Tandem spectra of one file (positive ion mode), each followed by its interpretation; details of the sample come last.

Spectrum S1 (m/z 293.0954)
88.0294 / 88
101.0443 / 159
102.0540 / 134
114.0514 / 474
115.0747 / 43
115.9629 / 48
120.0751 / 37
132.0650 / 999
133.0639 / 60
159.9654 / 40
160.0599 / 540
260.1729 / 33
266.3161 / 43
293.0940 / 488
EDTA, O=C(O)CN(CCN(CC(=O)O)CC(=O)O)CC(=O)O; C10H16N2O8, [M+H]+. No standard was run. Class: Carboxylic acids and derivatives. It comes off at 5.0 min.
Possible structures for C10H16N2O8 [M+H]+ (probability): EDTA, O=C(O)CN(CCN(CC(=O)O)CC(=O)O)CC(=O)O 0.93 | none of these 0.07
Fragment ions: 293.0940 precursor | 160.0599 C6H10NO4+ from *CCN(CC(=O)O)CC(=O)O | 133.0639 C9H9O+ | 132.0650 C5H10NO3+ | 115.0747 C6H11O2+ | 102.0540 C4H8NO2+

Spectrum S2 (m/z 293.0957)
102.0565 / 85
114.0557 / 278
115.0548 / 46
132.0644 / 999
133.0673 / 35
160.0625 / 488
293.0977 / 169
EDTA, O=C(O)CN(CCN(CC(=O)O)CC(=O)O)CC(=O)O; C10H16N2O8, [M+H]+. No standard was run. Class: Carboxylic acids and derivatives. It comes off at 5.0 min.
Possible structures for C10H16N2O8 [M+H]+ (probability): EDTA, O=C(O)CN(CCN(CC(=O)O)CC(=O)O)CC(=O)O 0.92 | none of these 0.08
Fragment ions: 293.0977 precursor | 160.0625 C9H8N2O+• | 132.0644 C5H10NO3+

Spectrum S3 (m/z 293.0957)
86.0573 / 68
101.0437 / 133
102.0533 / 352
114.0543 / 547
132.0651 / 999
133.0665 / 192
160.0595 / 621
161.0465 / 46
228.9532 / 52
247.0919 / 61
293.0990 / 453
EDTA, O=C(O)CN(CCN(CC(=O)O)CC(=O)O)CC(=O)O; C10H16N2O8, [M+H]+. No standard was run. Class: Carboxylic acids and derivatives. It comes off at 5.0 min.
Possible structures for C10H16N2O8 [M+H]+ (probability): EDTA, O=C(O)CN(CCN(CC(=O)O)CC(=O)O)CC(=O)O 0.94 | none of these 0.06
Fragment ions: 293.0990 precursor | 247.0919 C9H15N2O6+ | 160.0595 C6H10NO4+ from *CCN(CC(=O)O)CC(=O)O | 132.0651 C5H10NO3+ | 114.0543 C5H8NO2+

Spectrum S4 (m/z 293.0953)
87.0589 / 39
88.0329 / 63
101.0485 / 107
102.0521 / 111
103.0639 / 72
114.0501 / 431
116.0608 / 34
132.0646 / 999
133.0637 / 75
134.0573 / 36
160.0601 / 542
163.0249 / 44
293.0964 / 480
EDTA, O=C(O)CN(CCN(CC(=O)O)CC(=O)O)CC(=O)O; C10H16N2O8, [M+H]+. No standard was run. Class: Carboxylic acids and derivatives. It comes off at 5.2 min.
Possible structures for C10H16N2O8 [M+H]+ (probability): EDTA, O=C(O)CN(CCN(CC(=O)O)CC(=O)O)CC(=O)O 0.93 | none of these 0.07
Fragment ions: 293.0964 precursor | 160.0601 C6H10NO4+ from *CCN(CC(=O)O)CC(=O)O | 133.0637 C9H9O+ | 132.0646 C5H10NO3+

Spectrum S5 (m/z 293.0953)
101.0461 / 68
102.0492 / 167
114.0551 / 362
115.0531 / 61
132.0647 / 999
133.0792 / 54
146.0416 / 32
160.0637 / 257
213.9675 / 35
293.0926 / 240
EDTA, O=C(O)CN(CCN(CC(=O)O)CC(=O)O)CC(=O)O; C10H16N2O8, [M+H]+. No standard was run. Class: Carboxylic acids and derivatives. It comes off at 5.2 min.
Possible structures for C10H16N2O8 [M+H]+ (probability): EDTA, O=C(O)CN(CCN(CC(=O)O)CC(=O)O)CC(=O)O 0.94 | none of these 0.06
Fragment ions: 132.0647 C5H10NO3+ | 115.0531 C9H7+ | 114.0551 C5H8NO2+

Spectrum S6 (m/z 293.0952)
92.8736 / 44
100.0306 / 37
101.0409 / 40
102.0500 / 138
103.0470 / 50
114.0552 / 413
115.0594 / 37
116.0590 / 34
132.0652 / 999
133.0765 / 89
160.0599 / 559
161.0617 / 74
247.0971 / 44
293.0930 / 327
EDTA, O=C(O)CN(CCN(CC(=O)O)CC(=O)O)CC(=O)O; C10H16N2O8, [M+H]+. No standard was run. Class: Carboxylic acids and derivatives. It comes off at 5.3 min.
Possible structures for C10H16N2O8 [M+H]+ (probability): EDTA, O=C(O)CN(CCN(CC(=O)O)CC(=O)O)CC(=O)O 0.93 | none of these 0.07
Fragment ions: 293.0930 precursor | 160.0599 C6H10NO4+ from *CCN(CC(=O)O)CC(=O)O | 132.0652 C5H10NO3+ | 114.0552 C5H8NO2+

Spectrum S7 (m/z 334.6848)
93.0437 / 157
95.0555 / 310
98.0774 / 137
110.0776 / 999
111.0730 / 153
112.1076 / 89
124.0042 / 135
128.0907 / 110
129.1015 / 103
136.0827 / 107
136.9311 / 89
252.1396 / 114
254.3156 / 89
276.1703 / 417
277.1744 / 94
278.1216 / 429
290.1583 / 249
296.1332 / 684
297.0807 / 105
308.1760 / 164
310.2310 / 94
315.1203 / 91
Unassigned. It comes off at 5.5 min.

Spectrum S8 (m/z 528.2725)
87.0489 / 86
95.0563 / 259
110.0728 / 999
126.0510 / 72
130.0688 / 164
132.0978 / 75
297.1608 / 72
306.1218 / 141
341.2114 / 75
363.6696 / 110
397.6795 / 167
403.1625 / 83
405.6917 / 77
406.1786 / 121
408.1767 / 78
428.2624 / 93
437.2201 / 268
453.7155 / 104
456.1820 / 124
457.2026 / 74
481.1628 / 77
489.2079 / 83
No annotation. It comes off at 6.4 min.

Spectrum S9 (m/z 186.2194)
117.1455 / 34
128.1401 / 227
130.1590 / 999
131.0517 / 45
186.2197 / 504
Composition C12H28N+; not identified further. It comes off at 7.4 min.
Fragment ions: 186.2197 precursor | 130.1590 C8H20N+

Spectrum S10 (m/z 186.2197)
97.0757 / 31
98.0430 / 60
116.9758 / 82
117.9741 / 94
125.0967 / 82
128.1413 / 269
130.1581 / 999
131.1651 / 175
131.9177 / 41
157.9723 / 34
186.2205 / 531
Composition C12H28N+; not identified further. Class: Organonitrogen compounds. It comes off at 7.4 min.
Fragment ions: 186.2205 precursor | 130.1581 C8H20N+

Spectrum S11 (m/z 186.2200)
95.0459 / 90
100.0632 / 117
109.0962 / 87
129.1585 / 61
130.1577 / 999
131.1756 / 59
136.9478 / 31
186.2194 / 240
Composition C12H28N+; not identified further. Class: Organonitrogen compounds. It comes off at 7.6 min.
Fragment ions: 186.2194 precursor | 130.1577 C8H20N+

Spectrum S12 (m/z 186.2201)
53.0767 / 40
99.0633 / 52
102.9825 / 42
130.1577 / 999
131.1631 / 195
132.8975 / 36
Composition C12H28N+; not identified further. Class: Organonitrogen compounds. It comes off at 7.7 min.
Fragment ions: 130.1577 C8H20N+

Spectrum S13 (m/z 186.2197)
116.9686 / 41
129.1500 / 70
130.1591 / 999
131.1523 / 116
Composition C12H28N+; not identified further. It comes off at 8.0 min.
Fragment ions: 130.1591 C8H20N+

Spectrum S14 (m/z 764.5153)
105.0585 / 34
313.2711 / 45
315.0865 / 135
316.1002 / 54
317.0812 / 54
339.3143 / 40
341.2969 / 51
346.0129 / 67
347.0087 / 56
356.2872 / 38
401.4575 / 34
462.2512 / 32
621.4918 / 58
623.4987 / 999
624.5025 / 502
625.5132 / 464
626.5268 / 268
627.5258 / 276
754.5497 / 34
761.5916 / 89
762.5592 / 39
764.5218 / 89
Lipid: PE 38:6 (C43H74NO8P, [M+H]+). Sum composition; the individual chains are not resolved. It comes off at 8.5 min.
Fragment ions: 764.5218 precursor | 625.5132 C41H69O4+ | 623.4987 C41H67O4+ | 313.2711 C19H37O3+

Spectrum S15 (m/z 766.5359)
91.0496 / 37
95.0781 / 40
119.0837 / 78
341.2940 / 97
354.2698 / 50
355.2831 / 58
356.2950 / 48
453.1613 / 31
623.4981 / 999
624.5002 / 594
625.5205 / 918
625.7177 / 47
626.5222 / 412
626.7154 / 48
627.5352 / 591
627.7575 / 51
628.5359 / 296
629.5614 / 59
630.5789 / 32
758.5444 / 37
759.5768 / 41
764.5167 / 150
PE 38:5, C43H76NO8P, [M+H]+; phosphatidylethanolamine by its class-specific fragments. It comes off at 8.9 min.
Fragment ions: 355.2831 C21H39O4+

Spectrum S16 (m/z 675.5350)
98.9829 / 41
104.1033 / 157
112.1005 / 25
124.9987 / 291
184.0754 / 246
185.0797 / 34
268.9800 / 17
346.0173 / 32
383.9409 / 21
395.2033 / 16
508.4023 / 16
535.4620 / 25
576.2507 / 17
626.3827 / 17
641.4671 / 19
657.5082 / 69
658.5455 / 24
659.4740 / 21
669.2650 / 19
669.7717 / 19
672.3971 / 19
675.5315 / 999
No confident match or formula. It comes off at 9.5 min.

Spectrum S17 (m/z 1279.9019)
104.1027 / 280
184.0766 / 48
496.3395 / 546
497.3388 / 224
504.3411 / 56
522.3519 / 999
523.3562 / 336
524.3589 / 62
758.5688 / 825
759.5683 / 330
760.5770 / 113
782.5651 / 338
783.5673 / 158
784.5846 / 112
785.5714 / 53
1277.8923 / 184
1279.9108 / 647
No annotation. It comes off at 9.9 min.

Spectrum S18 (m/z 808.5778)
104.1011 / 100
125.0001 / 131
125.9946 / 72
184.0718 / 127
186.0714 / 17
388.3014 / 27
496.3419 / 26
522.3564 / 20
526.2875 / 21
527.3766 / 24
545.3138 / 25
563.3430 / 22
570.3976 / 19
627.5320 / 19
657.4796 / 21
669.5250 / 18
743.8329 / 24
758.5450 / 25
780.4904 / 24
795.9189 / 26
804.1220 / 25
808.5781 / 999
Fragments are those of a phosphatidylcholine. Mass fits PC 38:5, C46H82NO8P, as [M+H]+. It comes off at 10.0 min.
Fragment ions: 808.5781 precursor | 758.5450 C45H77NO6P+ | 627.5320 C41H71O4+ | 526.2875 C27H45NO7P+ | 388.3014 C21H42NO5+ | 184.0718 C5H15NO4P+ | 125.9946 CH5NO4P+ | 125.0001 C2H6O4P+

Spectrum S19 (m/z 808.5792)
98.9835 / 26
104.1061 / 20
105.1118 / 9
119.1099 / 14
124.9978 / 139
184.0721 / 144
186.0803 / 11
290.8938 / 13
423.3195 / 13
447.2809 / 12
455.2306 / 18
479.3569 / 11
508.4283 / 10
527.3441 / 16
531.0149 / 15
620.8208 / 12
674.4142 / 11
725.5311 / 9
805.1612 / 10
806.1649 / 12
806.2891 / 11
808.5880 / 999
Lipid: PC 38:5 (C46H82NO8P, [M+H]+). Only the total of carbons and double bonds is known. It comes off at 10.6 min.
Fragment ions: 808.5880 precursor | 527.3441 C29H52O6P+ | 423.3195 C22H48O5P+ | 184.0721 C5H15NO4P+ | 104.1061 C5H14NO+ | 98.9835 H4O4P+

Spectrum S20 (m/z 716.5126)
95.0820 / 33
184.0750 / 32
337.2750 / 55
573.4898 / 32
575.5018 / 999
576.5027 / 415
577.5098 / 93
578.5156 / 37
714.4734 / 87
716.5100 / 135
Fragments are those of a phosphatidylethanolamine. Mass fits PE 34:2, C39H74NO8P, as [M+H]+. It comes off at 11.1 min.
Fragment ions: 716.5100 precursor | 575.5018 C37H67O4+

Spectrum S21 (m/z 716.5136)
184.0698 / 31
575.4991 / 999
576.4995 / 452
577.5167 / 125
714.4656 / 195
[M+H]+ of PE 34:2, C39H74NO8P (rule-based lipid annotation). It comes off at 11.3 min.
Fragment ions: 577.5167 C37H69O4+ | 575.4991 C37H67O4+

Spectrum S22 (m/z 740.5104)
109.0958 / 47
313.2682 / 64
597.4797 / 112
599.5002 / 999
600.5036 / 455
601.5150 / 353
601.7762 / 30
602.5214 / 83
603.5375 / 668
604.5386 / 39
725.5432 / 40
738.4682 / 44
Composition C41H75NO8P+; not identified further. Class: Glycerophospholipids. It comes off at 11.3 min.
Fragment ions: 601.5150 C39H69O4+ | 599.5002 C39H67O4+

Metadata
Source: Homo sapiens
Acquired on: micrOTOF-Q II
Study design: Cells infected with SARS-CoV-2 are studied by metabolomics and lipidomics using HPLC-MS to find biomarkers of the inflammatory condition.
Project: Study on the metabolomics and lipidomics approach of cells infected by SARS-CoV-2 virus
